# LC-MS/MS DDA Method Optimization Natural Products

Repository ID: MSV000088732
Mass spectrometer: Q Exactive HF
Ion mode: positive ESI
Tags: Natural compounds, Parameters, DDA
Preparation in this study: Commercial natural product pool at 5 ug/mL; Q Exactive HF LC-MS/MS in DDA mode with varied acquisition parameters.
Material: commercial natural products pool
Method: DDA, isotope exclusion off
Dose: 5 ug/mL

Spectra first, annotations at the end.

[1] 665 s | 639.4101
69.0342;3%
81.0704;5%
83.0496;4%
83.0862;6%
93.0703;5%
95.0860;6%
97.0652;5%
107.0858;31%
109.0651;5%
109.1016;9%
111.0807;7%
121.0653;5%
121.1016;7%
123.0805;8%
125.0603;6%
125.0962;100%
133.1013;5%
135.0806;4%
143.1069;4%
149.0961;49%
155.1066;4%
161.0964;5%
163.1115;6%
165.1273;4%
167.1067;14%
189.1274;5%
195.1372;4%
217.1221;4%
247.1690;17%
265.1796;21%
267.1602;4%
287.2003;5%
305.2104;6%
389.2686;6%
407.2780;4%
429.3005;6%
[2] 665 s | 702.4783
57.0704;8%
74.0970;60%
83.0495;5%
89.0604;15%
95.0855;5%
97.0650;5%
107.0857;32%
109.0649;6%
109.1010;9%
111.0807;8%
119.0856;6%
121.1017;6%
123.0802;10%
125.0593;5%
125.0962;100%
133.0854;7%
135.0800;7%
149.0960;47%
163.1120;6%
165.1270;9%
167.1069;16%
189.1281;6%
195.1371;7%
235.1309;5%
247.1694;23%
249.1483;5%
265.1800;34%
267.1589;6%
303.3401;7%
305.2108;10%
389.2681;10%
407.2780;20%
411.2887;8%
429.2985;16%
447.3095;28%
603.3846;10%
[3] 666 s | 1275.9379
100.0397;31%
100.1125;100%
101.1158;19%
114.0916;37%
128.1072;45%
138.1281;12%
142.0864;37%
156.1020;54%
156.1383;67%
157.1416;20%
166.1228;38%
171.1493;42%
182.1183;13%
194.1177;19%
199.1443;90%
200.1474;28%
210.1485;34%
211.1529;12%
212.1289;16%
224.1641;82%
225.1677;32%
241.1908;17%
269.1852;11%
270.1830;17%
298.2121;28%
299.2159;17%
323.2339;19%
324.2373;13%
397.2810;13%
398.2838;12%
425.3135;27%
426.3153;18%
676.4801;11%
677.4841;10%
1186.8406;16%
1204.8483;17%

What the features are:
1 (639.4101): The ion is C35H59O10+. Likely class: Fatty Acyls.
Fragment ions: 81.0704 = C6H9+ | 83.0862 = C6H11+ | 93.0703 = C7H9+ | 95.0860 = C7H11+ | 97.0652 = C6H9O+ | 107.0858 = C8H11+ | 109.0651 = C7H9O+ | 109.1016 = C8H13+ | 111.0807 = C7H11O+ | 121.0653 = C8H9O+ | 121.1016 = C9H13+ | 123.0805 = C8H11O+ | 125.0603 = C7H9O2+ | 125.0962 = C8H13O+ | 133.1013 = C10H13+ | 149.0961 = C10H13O+ | 161.0964 = C11H13O+ | 163.1115 = C11H15O+ | 167.1067 = C10H15O2+ | 189.1274 = C13H17O+ | 195.1372 = C12H19O2+ | 247.1690 = C16H23O2+ | 265.1796 = C16H25O3+ | 267.1602 = C15H23O4+ | 287.2003 = C19H27O2+ | 389.2686 = C24H37O4+ | 429.3005 = C27H41O4+
2 (702.4783): The ion is C37H68NO11+. Likely class: Fatty Acyls.
Fragment ions: 57.0704 = C4H9+ | 83.0495 = C5H7O+ | 95.0855 = C7H11+ | 97.0650 = C6H9O+ | 107.0857 = C8H11+ | 109.0649 = C7H9O+ | 109.1010 = C8H13+ | 111.0807 = C7H11O+ | 119.0856 = C9H11+ | 121.1017 = C9H13+ | 123.0802 = C8H11O+ | 125.0593 = C7H9O2+ | 125.0962 = C8H13O+ | 135.0800 = C9H11O+ | 149.0960 = C10H13O+ | 163.1120 = C11H15O+ | 165.1270 = C11H17O+ | 167.1069 = C10H15O2+ | 189.1281 = C13H17O+ | 247.1694 = C16H23O2+ | 249.1483 = C15H21O3+ | 265.1800 = C16H25O3+ | 267.1589 = C15H23O4+ | 305.2108 = C19H29O3+
3 (1275.9379): The ion is C66H123N12O12+.
Fragment ions: 100.0397 = C4H6NO2+ | 100.1125 = C6H14N+ | 114.0916 = C6H12NO+ | 128.1072 = C7H14NO+ | 138.1281 = C9H16N+ | 142.0864 = C7H12NO2+ | 156.1020 = C8H14NO2+ | 156.1383 = C9H18NO+ | 166.1228 = C10H16NO+ | 171.1493 = C9H19N2O+ | 182.1183 = C10H16NO2+ | 194.1177 = C11H16NO2+ | 199.1443 = C10H19N2O2+ | 210.1485 = C12H20NO2+ | 212.1289 = C11H18NO3+ | 224.1641 = C13H22NO2+ | 241.1908 = C13H25N2O2+ | 269.1852 = C12H23N5O2+• | 298.2121 = C15H28N3O3+ | 299.2159 = C8H27N8O4+ | 323.2339 = C18H31N2O3+ | 1186.8406 = C63H112N9O12+ (C3H11N3 lost)
